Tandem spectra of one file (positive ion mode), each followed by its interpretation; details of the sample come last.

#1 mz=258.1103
60.0813 2 [C3H10N+] / 70.0655 4 / 72.0812 2 / 84.0447 3 / 84.0810 10 / 86.0967 8 [C5H12N+] / 104.1071 100 [C5H14NO+] / 125.0000 9 [C2H6O4P+] / 129.1024 25 / 130.0503 2 / 184.0733 6 [C5H15NO4P+ (C3H6O2 lost)] / 212.1293 2 / 258.1106 20 [precursor]
-> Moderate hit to Glycero-3-phosphocholine, C[N+](C)(C)CCOP(=O)(O)OCC(O)CO; C8H21NO6P as [M]+. The formula is firmer than the structure. (Glycerophospholipids). Retention 1.0 min.

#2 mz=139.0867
56.9653 3 / 68.9975 6 / 95.0606 3 / 96.0683 3 / 109.0762 27 [C6H9N2+ (CH2O lost)] / 111.0079 4 / 111.0555 2 / 121.0762 100 [C7H9N2+ (H2O lost)] / 139.0867 92 [precursor]
-> C7H11N2O+; most likely C7H10N2O as [M+H]+. No structure assigned. Confidence 0.91. Retention 1.3 min.
Structure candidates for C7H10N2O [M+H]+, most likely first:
2-(3-methylpyrazin-2-yl)ethanol, Cc1nccnc1CCO (0.30)
2-(6-methylpyrazin-2-yl)ethanol, Cc1cncc(CCO)n1 (0.21)
2-(5-methylpyrazin-2-yl)ethanol, Cc1cnc(CCO)cn1 (0.05)
3-(2-methyl-1H-imidazol-5-yl)prop-2-en-1-ol, Cc1ncc(C=CCO)[nH]1 (0.03)
something else (0.41)

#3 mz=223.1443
72.0811 38 [C4H10N+] / 107.0492 19 [C7H7O+] / 129.0743 2 / 136.0759 29 [C8H10NO+ (C4H9NO lost)] / 152.0709 2 / 177.0779 2 / 206.1178 100 [C12H16NO2+ (NH3 lost)] / 223.1444 41 [precursor]
-> Composition C12H19N2O2+; not identified further. Class: Benzene and substituted derivatives. Confidence 1.00. Retention 1.0 min.

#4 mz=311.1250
70.0656 8 / 72.0811 7 / 84.0446 31 [C4H6NO+] / 84.0813 4 / 90.0553 3 / 110.0274 5 / 119.0492 12 [C8H7O+] / 120.0815 3 / 123.0441 15 [C7H7O2+] / 129.1026 4 / 130.0501 15 [C5H8NO3+] / 134.0272 4 / 136.0758 92 [C8H10NO+ tyrosine immonium] / 147.0441 16 [C9H7O2+] / 165.0548 100 [C9H9O3+] / 181.0642 21 / 182.0814 86 [C9H12NO3+] / 202.0866 15 [C12H12NO2+] / 248.0916 9 [C13H14NO4+ (CH5NO2 lost)] / 293.1168 7 / 294.0976 11 [C14H16NO6+ (NH3 lost)] / 311.1260 17 [precursor]
-> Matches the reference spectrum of Glutamyltyrosine. Formula C14H18N2O6, ion [M+H]+, structure NC(CCC(=O)NC(Cc1ccc(O)cc1)C(=O)O)C(=O)O. Belongs to Organic acids and derivatives > Carboxylic acids and derivatives. Retention 1.3 min.

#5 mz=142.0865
59.0497 1 [C3H7O+ (C4H5NO lost)] / 68.0499 2 [C4H6N+ (C3H6O2 lost)] / 69.0339 8 [C4H5O+ (C3H7NO lost)] / 74.0603 1 [C3H8NO+ (C4H4O lost)] / 82.0654 11 [C5H8N+ (C2H4O2 lost)] / 84.0446 2 [C4H6NO+ (C3H6O lost)] / 86.0603 1 [C4H8NO+ (C3H4O lost)] / 96.0446 1 [C5H6NO+ (C2H6O lost)] / 96.0809 2 [C6H10N+ (CH2O2 lost)] / 98.0602 1 [C5H8NO+ (C2H4O lost)] / 100.0758 3 [C5H10NO+ (C2H2O lost)] / 101.0255 1 / 110.0602 5 [C6H8NO+ (CH4O lost)] / 112.0758 2 [C6H10NO+ (CH2O lost)] / 113.9635 1 / 114.0552 2 [C5H8NO2+ (C2H4 lost)] / 114.0915 2 [C6H12NO+ (CO lost)] / 118.9678 1 / 124.0393 2 / 124.0758 11 [C7H10NO+ (H2O lost)] / 125.0598 1 [C7H9O2+ (NH3 lost)] / 142.0864 100 [precursor]
-> Composition C7H12NO2+; not identified further. Confidence 0.99. Retention 1.3 min.

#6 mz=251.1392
72.0812 24 [C4H10N+] / 84.0809 3 / 86.0966 3 / 89.1075 27 [C4H13N2+] / 129.1025 2 / 145.0287 3 / 163.0392 100 [C9H7O3+ (C4H12N2 lost)] / 234.1127 20 [C13H16NO3+ (NH3 lost)] / 251.1393 37 [precursor]
-> C13H18N2O3, [M+H]+: Caffeoyl putrescin or an isomer (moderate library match). NCCCCNC(=O)C=Cc1ccc(O)c(O)c1. Retention 1.2 min.

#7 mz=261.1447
84.0446 33 [C4H6NO+] / 86.0966 100 [C5H12N+] / 130.0500 17 [C5H8NO3+] / 132.1021 74 [C6H14NO2+] / 142.0500 2 [C6H8NO3+] / 170.1176 2 [C9H16NO2+ (C2H5NO3 lost)] / 198.1128 16 [C10H16NO3+ (CH5NO2 lost)] / 244.1184 14 [C11H18NO5+ (NH3 lost)] / 261.1469 18 [precursor]
-> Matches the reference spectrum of gamma-Glutamylleucine. Formula C11H20N2O5, ion [M+H]+, structure O=C(O)C(N)CCC(=O)NC(CC(C)C)C(=O)O. Isomers are not excluded. Belongs to Organic acids and derivatives > Carboxylic acids and derivatives. Retention 1.5 min.

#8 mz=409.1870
144.0809 2 / 146.0602 17 [C9H8NO+] / 159.0919 2 / 188.0708 100 [C11H10NO2+] / 205.0974 32 [C11H13N2O2+]
-> Composition C22H25N4O4+; not identified further. Class: Indoles and derivatives. Confidence 0.99. Retention 1.4 min.
Structure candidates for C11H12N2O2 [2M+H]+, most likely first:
Tryptophan, NC(Cc1c[nH]c2ccccc12)C(=O)O (0.30)
something else (0.70)

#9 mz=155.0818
72.9375 10 / 90.9478 4 / 94.0653 52 [C6H8N+ (CH3NO2 lost)] / 110.0602 4 / 112.0758 27 [C6H10NO+ (HNCO lost)] / 113.9639 27 / 120.0446 68 [C7H6NO+ (H2O + NH3 lost)] / 125.0713 2 / 131.9745 6 / 137.0711 100 [C7H9N2O+ (H2O lost)] / 137.1071 3 / 138.0164 6 / 138.0551 18 [C7H8NO2+ (NH3 lost)] / 155.0816 28 [precursor]
-> C7H11N2O2+; most likely C7H10N2O2 as [M+H]+. No structure assigned. Confidence 0.74. Retention 1.0 min.

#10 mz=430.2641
70.0656 4 / 72.0812 20 [C4H10N+] / 84.0444 4 / 86.0966 69 [C5H12N+] / 110.1362 3 / 129.1026 11 [C6H13N2O+] / 130.0501 33 [C5H8NO3+] / 143.1181 43 [C7H15N2O+] / 146.0605 4 [C9H8NO+] / 147.0767 100 [C5H11N2O3+] / 171.1129 29 [C8H15N2O2+] / 188.0712 16 [C11H10NO2+] / 189.0741 6 / 243.1344 10 [C11H19N2O4+] / 247.1422 3 / 250.1586 3 / 256.9736 4 / 260.1606 68 [C11H22N3O4+] / 284.1969 4 / 298.3177 4 / 367.0700 3 / 412.9405 4
-> C19H36N5O6+; most likely C19H35N5O6 as [M+H]+. No structure assigned. Class: Polypeptides. Confidence 0.97. Retention 1.4 min.
Structure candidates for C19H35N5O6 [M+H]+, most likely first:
CC(C)CC(NC(=O)C(NC(=O)C(C)N)C(C)C)C(=O)NC(CCC(N)=O)C(=O)O (in silico) (0.09)
CCC(C)C(NC(=O)C(NC(=O)C(C)N)C(C)C)C(=O)NC(CCC(N)=O)C(=O)O (in silico) (0.03)
something else (0.88)

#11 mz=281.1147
70.0291 15 [C3H4NO+] / 70.0655 5 / 74.0241 4 / 88.0395 23 [C3H6NO2+] / 120.0809 100 [C8H10N+ phenylalanine immonium] / 130.0650 7 [C9H8N+] / 131.0493 6 [C9H7O+] / 136.0620 4 / 149.0596 5 [C9H9O2+] / 166.0865 80 [C9H12NO2+] / 172.0759 4 [C11H10NO+] / 175.0867 19 [C10H11N2O+] / 200.0706 24 [C12H10NO2+ (CH7NO3 lost)] / 217.0976 5 [C12H13N2O2+ (CH2O2 + H2O lost)] / 218.0807 4 [C12H12NO3+ (CH5NO2 lost)] / 221.0917 11 [C11H13N2O3+ (C2H4O2 lost)] / 235.1079 42 [C12H15N2O3+ (CH2O2 lost)] / 245.0924 4 [C13H13N2O3+ (2 H2O lost)] / 246.0762 15 [C13H12NO4+ (H2O + NH3 lost)] / 263.1035 6 [C13H15N2O4+ (H2O lost)] / 264.0877 4 / 281.1135 19 [precursor]
-> Neutral formula C13H16N2O5 ([M+H]+); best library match Asp-Phe, SMILES NC(CC(=O)O)C(O)=NC(Cc1ccccc1)C(=O)O. Retention 1.6 min.

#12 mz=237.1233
72.0813 10 [C4H10N+] / 84.0811 19 [C5H10N+] / 86.0967 19 [C5H12N+] / 87.0442 5 [C4H7O2+] / 94.0655 9 [C6H8N+] / 108.0446 10 [C6H6NO+] / 120.0809 80 [C8H10N+] / 130.0867 6 [C6H12NO2+] / 132.9876 11 / 136.0760 5 [C8H10NO+] / 146.0605 5 [C9H8NO+ (C3H9NO2 lost)] / 147.1129 7 / 148.1122 51 [C10H14N+ (C2H3NO3 lost)] / 158.0972 7 [C11H12N+ (CH5NO3 lost)] / 166.0865 100 [C9H12NO2+ (C3H5NO lost)] / 175.1231 48 [C11H15N2+ (CH2O3 lost)] / 176.1073 6 [C11H14NO+ (CH3NO2 lost)] / 191.0824 7 [C10H11N2O2+ (C2H6O lost)] / 191.1179 6 [C11H15N2O+ (CH2O2 lost)] / 192.0657 13 [C10H10NO3+ (C2H7N lost)] / 219.1140 11 [C12H15N2O2+ (H2O lost)] / 237.1240 37 [precursor]
-> Composition C12H17N2O3+; not identified further. Confidence 0.96. Retention 1.3 min.

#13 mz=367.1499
85.0287 11 [C4H5O2+] / 130.0652 17 [C9H8N+] / 132.0808 14 [C9H10N+] / 144.0809 31 [C10H10N+] / 146.0603 31 [C9H8NO+] / 156.0811 31 [C11H10N+] / 168.0810 11 [C12H10N+] / 183.0922 10 [C12H11N2+] / 188.0708 79 [C11H10NO2+] / 202.0865 12 [C12H12NO2+] / 217.0969 8 / 218.0662 12 [C8H12NO6+] / 229.0975 100 [C13H13N2O2+] / 258.1130 23 [C15H16NO3+] / 271.1081 8 / 276.1230 23 [C15H18NO4+ (C2H5NO3 lost)] / 296.0920 6 / 303.1341 7 [C16H19N2O4+ (CH2O2 + H2O lost)] / 331.1294 19 / 332.1134 39 [C17H18NO6+ (H2O + NH3 lost)] / 349.1400 54 / 367.1499 7 [precursor]
-> Level 3: C17H22N2O7 | [M+H]+ | 1-beta-D-Glucopyranosyl-L-tryptophan or isomer | NC(Cc1cn(C2OC(CO)C(O)C(O)C2O)c2ccccc12)C(=O)O. (Nucleoside and nucleotide analogues). Retention 1.6 min.

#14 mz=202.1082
69.0703 7 [C5H9+] / 72.0447 7 [C3H6NO+] / 73.0287 9 [C3H5O2+] / 84.0445 19 [C4H6NO+] / 86.0604 12 [C4H8NO+] / 86.0965 9 [C5H12N+] / 95.0494 8 [C6H7O+] / 98.0236 13 [C4H4NO2+] / 114.0551 42 [C5H8NO2+ (C4H8O2 lost)] / 116.0343 26 [C4H6NO3+ (C5H10O lost)] / 124.0756 18 [C7H10NO+ (C2H6O3 lost)] / 138.0548 7 [C7H8NO2+ (C2H8O2 lost)] / 142.0501 100 [C6H8NO3+ (C3H8O lost)] / 142.0864 24 [C7H12NO2+ (C2H4O2 lost)] / 156.0657 7 [C7H10NO3+ (C2H6O lost)] / 156.1023 10 [C8H14NO2+ (CH2O2 lost)] / 156.1385 9 / 160.0970 8 [C7H14NO3+ (C2H2O lost)] / 166.0499 9 / 170.0449 11 / 184.0998 28 / 202.1072 67 [precursor]
-> Composition C9H16NO4+; not identified further. Confidence 1.00. Retention 1.3 min.
Structure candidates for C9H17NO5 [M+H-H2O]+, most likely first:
pantothenic acid, CC(C)(CO)C(O)C(=O)NCCC(=O)O (0.22)
something else (0.78)

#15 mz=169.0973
70.0655 3 / 80.0498 5 [C5H6N+ (C3H7NO2 lost)] / 95.0604 9 [C5H7N2+ (C3H6O2 lost)] / 106.0653 2 [C7H8N+ (CH5NO2 lost)] / 107.0605 7 [C6H7N2+ (C2H6O2 lost)] / 108.0809 8 [C7H10N+ (CH3NO2 lost)] / 109.0762 3 [C6H9N2+ (C2H4O2 lost)] / 121.0761 10 [C7H9N2+ (CH4O2 lost)] / 121.0843 5 / 123.0554 2 [C6H7N2O+ (C2H6O lost)] / 123.0916 6 [C7H11N2+ (CH2O2 lost)] / 124.0395 2 / 125.0710 3 / 126.0914 6 [C7H12NO+ (HNCO lost)] / 128.0194 6 / 131.0604 3 / 133.0761 26 [C8H9N2+ (2 H2O lost)] / 134.0601 11 [C8H8NO+ (H2O + NH3 lost)] / 151.0867 100 [C8H11N2O+ (H2O lost)] / 152.0707 7 [C8H10NO2+ (NH3 lost)] / 169.0973 50 [precursor]
-> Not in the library, but it fragments like 5-acetyl-2,6-dimethyl-2,3-dihydro-1H-pyridin-4-one (CC(=O)C1=C(C)NC(C)CC1=O) offset by +0.9952 = +N -CH. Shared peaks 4, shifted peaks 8. So [M+H]+ of C8H12N2O2. The scaffold is a hypothesis. Retention 1.2 min.

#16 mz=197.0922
68.0499 6 [C4H6N+] / 84.0810 4 [C5H10N+] / 87.0443 10 [C4H7O2+] / 130.0865 2 / 134.0966 16 / 136.0759 100 [C8H10NO+ (CH3NO2 lost)] / 151.0867 4 / 154.0864 28 [C8H12NO2+ (HNCO lost)] / 162.0551 18 [C9H8NO2+ (H2O + NH3 lost)] / 179.0814 7 [C9H11N2O2+ (H2O lost)] / 180.0657 14 [C9H10NO3+ (NH3 lost)] / 197.0921 19 [precursor]
-> C9H13N2O3+; most likely C9H12N2O3 as [M+H]+. No structure assigned. Confidence 0.91. Retention 1.5 min.
Structure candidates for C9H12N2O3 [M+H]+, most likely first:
NC(=O)c1ccn(CCCC(=O)O)c1 (in silico) (0.10)
NC(=O)c1cccn1CCCC(=O)O (in silico) (0.04)
something else (0.86)

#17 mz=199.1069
61.0290 4 / 94.0650 2 / 109.0762 6 [C6H9N2+ (C3H6O3 lost)] / 118.0651 3 / 120.0810 11 [C8H10N+ (CH5NO3 lost)] / 121.0762 49 [C7H9N2+ (C2H6O3 lost)] / 125.0709 5 [C6H9N2O+ (C3H6O2 lost)] / 133.0762 9 [C8H9N2+ (CH6O3 lost)] / 135.0918 40 [C8H11N2+ (CH2O2 + H2O lost)] / 136.0759 14 [C8H10NO+ (CH5NO2 lost)] / 137.0711 10 [C7H9N2O+ (C2H6O2 lost)] / 139.0870 3 / 145.0762 6 [C9H9N2+ (3 H2O lost)] / 151.0868 35 [C8H11N2O+ (CH4O2 lost)] / 153.1023 2 / 156.1021 2 / 163.0868 100 [C9H11N2O+ (2 H2O lost)] / 164.0709 8 [C9H10NO2+ (H2O + NH3 lost)] / 181.0974 69 [C9H13N2O2+ (H2O lost)] / 182.0819 3 / 199.1080 86 [precursor]
-> C9H15N2O3+; most likely C9H14N2O3 as [M+H]+. No structure assigned. Confidence 0.97. Retention 1.0 min.
Structure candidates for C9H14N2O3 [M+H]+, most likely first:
2-Methyl-3-(2',3',4'-trihydroxybutyl)pyrazine, Cc1nccnc1CC(O)C(O)CO (0.26)
4-(6-methylpyrazin-2-yl)butane-1,2,3-triol, Cc1cncc(CC(O)C(O)CO)n1 (0.22)
something else (0.52)

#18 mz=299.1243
86.0966 5 [C5H12N+] / 87.0442 14 [C4H7O2+] / 97.0287 11 [C5H5O2+] / 136.0619 94 / 148.0759 9 [C9H10NO+] / 160.0759 9 [C10H10NO+] / 166.0723 7 / 167.0756 6 / 176.0710 8 [C10H10NO2+] / 178.0866 27 [C10H12NO2+] / 194.0814 48 [C10H12NO3+] / 196.0970 9 [C10H14NO3+] / 203.0821 8 [C11H11N2O2+ (C2H8O4 lost)] / 204.0659 11 [C11H10NO3+ (C2H9NO3 lost)] / 221.0925 40 [C11H13N2O3+ (C2H6O3 lost)] / 222.0763 97 [C11H12NO4+ (C2H7NO2 lost)] / 236.0919 23 [C12H14NO4+ (CH5NO2 lost)] / 239.1028 32 [C11H15N2O4+ (C2H4O2 lost)] / 246.0763 37 [C13H12NO4+ (2 H2O + NH3 lost)] / 263.1035 12 [C13H15N2O4+ (2 H2O lost)] / 264.0869 100 [C13H14NO5+ (H2O + NH3 lost)] / 299.1257 10 [precursor]
-> Composition C13H19N2O6+; not identified further. Confidence 0.94. Retention 1.1 min.

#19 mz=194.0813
69.0339 4 [C4H5O+] / 70.0655 3 [C4H8N+] / 86.0602 4 [C4H8NO+] / 86.0966 2 / 87.0441 2 [C4H7O2+] / 98.0601 6 [C5H8NO+ (C5H4O2 lost)] / 108.0446 2 [C6H6NO+ (C4H6O2 lost)] / 109.0286 3 [C6H5O2+ (C4H7NO lost)] / 109.0761 2 / 120.0809 2 [C8H10N+ (C2H2O3 lost)] / 121.0650 6 [C8H9O+ (C2H3NO2 lost)] / 130.0218 3 / 134.0601 2 [C8H8NO+ (C2H4O2 lost)] / 135.0917 10 / 140.0061 2 / 148.0758 16 [C9H10NO+ (CH2O2 lost)] / 152.0711 2 [C8H10NO2+ (C2H2O lost)] / 166.0502 2 [C8H8NO3+ (C2H4 lost)] / 166.0862 3 [C9H12NO2+ (CO lost)] / 176.0705 6 [C10H10NO2+ (H2O lost)] / 177.1023 9 / 194.0814 100 [precursor]
-> Composition C10H12NO3+; not identified further. Confidence 0.92. Retention 0.9 min.
Structure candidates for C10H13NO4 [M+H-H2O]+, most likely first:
4-[[2-(furan-2-yl)-2-oxoethyl]amino]butanoic acid, O=C(O)CCCNCC(=O)c1ccco1 (0.10)
something else (0.90)

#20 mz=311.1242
91.0542 3 [C7H7+ benzyl/tropylium] / 119.0493 10 [C8H7O+] / 123.0441 17 [C7H7O2+] / 136.0758 82 [C8H10NO+ tyrosine immonium] / 147.0441 12 [C9H7O2+] / 165.0548 88 [C9H9O3+] / 182.0814 100 [C9H12NO3+]
-> Putatively Glutamyltyrosine (C14H18N2O6, [M+H]+): NC(CCC(=O)NC(Cc1ccc(O)cc1)C(=O)O)C(=O)O. Class: Organic acids and derivatives / Carboxylic acids and derivatives. Retention 0.9 min.

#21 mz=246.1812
84.0810 100 [C5H10N+] / 101.1075 4 [C5H13N2+] / 129.1023 24 [C6H13N2O+] / 130.0863 4 [C6H12NO2+] / 147.1129 14 [C6H15N2O2+ (C5H9NO lost)] / 229.1550 17 [C11H21N2O3+ (NH3 lost)] / 246.1815 32 [precursor]
-> C11H24N3O3+; most likely C11H23N3O3 as [M+H]+. No structure assigned. Class: Carboxylic acids and derivatives. Confidence 0.99. Retention 1.2 min.
Structure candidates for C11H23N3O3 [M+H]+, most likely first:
Lysylvaline, CC(C)C(NC(=O)C(N)CCCCN)C(=O)O (0.30)
Valyllysine, CC(C)C(N)C(=O)NC(CCCCN)C(=O)O (0.05)
something else (0.65)

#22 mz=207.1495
72.0811 35 [C4H10N+] / 86.0966 5 [C5H12N+] / 91.0543 12 [C7H7+] / 120.0808 22 [C8H10N+ (C4H9NO lost)] / 129.1023 5 [C6H13N2O+ (C6H6 lost)] / 136.0758 2 / 166.0863 3 / 190.0769 6 / 190.1227 100 [C12H16NO+ (NH3 lost)] / 207.1493 37 [precursor]
-> C12H19N2O+; most likely C12H18N2O as [M+H]+. No structure assigned. Class: Benzene and substituted derivatives. Confidence 0.99. Retention 1.4 min.
Structure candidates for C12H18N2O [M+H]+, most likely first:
N-(4-aminobutyl)-2-phenylacetamide, NCCCCNC(=O)Cc1ccccc1 (in silico) (0.22)
something else (0.78)

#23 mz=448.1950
57.0662 3 / 60.0450 4 / 61.9864 3 / 72.0810 5 [C4H10N+] / 86.0967 4 / 112.0507 10 [C4H6N3O+] / 146.0604 4 [C9H8NO+] / 152.0575 7 [C5H6N5O+] / 188.0706 24 [C11H10NO2+] / 205.0976 5 [C11H13N2O2+] / 259.1193 100 [C13H15N4O2+] / 284.1146 12 [C14H14N5O2+] / 294.0889 4 / 301.1420 12 [C14H17N6O2+] / 302.1250 42 [C14H16N5O3+] / 406.1731 18 [C18H24N5O6+ (CH2N2 lost)] / 448.1943 64 [precursor]
-> C19H26N7O6+; most likely C19H25N7O6 as [M+H]+. No structure assigned. Class: Carboxylic acids and derivatives. Confidence 0.93. Retention 1.4 min.
Structure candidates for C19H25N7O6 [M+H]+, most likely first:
NC1=NC2NCC(CNc3ccc(C(=O)NC(CCC(=O)O)C(=O)O)cc3)NC2C(=O)N1 (0.14)
NC1(CNc2ccc(C(=O)NC(CCC(=O)O)C(=O)O)cc2)NC(=O)C2=C(NCCN2)N1 (0.03)
something else (0.83)

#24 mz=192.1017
82.0137 2 / 86.0061 4 / 88.0393 2 / 100.0244 4 / 105.0701 13 [C8H9+ (C3H5NO2 lost)] / 110.0084 3 / 117.0571 4 / 119.0729 7 / 128.0195 17 / 130.0650 4 / 132.0113 8 / 132.0809 100 [C9H10N+ (C2H4O2 lost)] / 135.0809 8 [C9H11O+ (C2H3NO lost)] / 140.0338 5 / 146.0274 9 / 146.0602 18 [C9H8NO+ (C2H6O lost)] / 146.0808 3 / 146.0966 15 [C10H12N+ (CH2O2 lost)] / 150.0542 3 / 150.9513 3 / 175.1229 3 / 192.1018 65 [precursor]
-> Composition C11H14NO2+; not identified further. Confidence 0.99. Retention 1.4 min.

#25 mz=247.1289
72.0811 100 [C4H10N+] / 84.0446 39 [C4H6NO+] / 84.0809 8 / 85.0842 4 / 86.0966 29 [C5H12N+] / 88.0395 12 [C3H6NO2+] / 116.0708 4 / 118.0864 85 [C5H12NO2+] / 129.1022 4 / 130.0501 17 [C5H8NO3+] / 132.1020 22 [C6H14NO2+] / 141.1024 8 / 156.1022 8 [C8H14NO2+ (C2H5NO3 lost)] / 166.0863 7 / 183.1130 4 / 184.0971 31 [C9H14NO3+ (CH5NO2 lost)] / 187.1093 4 / 201.1234 26 / 212.0918 6 / 229.1170 3 / 230.1024 18 [C10H16NO5+ (NH3 lost)] / 247.1283 29 [precursor]
-> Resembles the [M+H]+ spectrum of gamma-Glutamylleucine (CC(C)CC(NC(=O)CCC(N)C(=O)O)C(=O)O, m/z 261.1445); the precursor differs by -CH2. 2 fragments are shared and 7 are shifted. Ion C10H19N2O5+, neutral C10H18N2O5. The link is tentative. Retention 1.1 min.

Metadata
Instrument: Q Exactive
Study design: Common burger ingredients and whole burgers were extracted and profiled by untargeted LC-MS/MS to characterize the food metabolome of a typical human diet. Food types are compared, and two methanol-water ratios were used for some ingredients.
Run details: material: Fries; extract: methanol-water 1:1; method: reverse phase C18, positive ESI, Q Exactive
Data set: Burger ingredients common human diet
Keywords: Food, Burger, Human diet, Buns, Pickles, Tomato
